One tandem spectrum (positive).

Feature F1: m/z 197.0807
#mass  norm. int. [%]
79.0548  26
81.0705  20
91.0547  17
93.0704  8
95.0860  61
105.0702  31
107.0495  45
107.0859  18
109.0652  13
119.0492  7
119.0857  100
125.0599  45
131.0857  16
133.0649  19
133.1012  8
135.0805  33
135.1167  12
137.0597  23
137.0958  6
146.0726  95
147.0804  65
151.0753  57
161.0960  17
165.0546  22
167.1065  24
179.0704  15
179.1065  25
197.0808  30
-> Ion C10H13O4+, likely [M+H]+ of C10H12O4; structure open. Confidence 0.76. Eluted at 3.1 min.
Fragment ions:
- 79.0548 C6H7+
- 81.0705 C6H9+
- 91.0547 C7H7+
- 93.0704 C7H9+
- 95.0860 C7H11+
- 105.0702 C8H9+
- 107.0495 C7H7O+
- 107.0859 C8H11+
- 109.0652 C7H9O+
- 119.0492 C8H7O+
- 119.0857 C9H11+
- 125.0599 C7H9O2+
- 133.0649 C9H9O+
- 135.0805 C9H11O+
- 137.0597 C8H9O2+
- 151.0753 C9H11O2+
- 165.0546 C9H9O3+
- 179.0704 C10H11O3+
- 197.0808 precursor

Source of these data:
Species: Stachytarpheta cayennensis
MS platform: Q Exactive
Latitude and longitude as deposited: 21.63 N, 158.05 W
Method: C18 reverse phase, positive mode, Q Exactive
Extract: methanol-water (4:1)
Material: plant
Data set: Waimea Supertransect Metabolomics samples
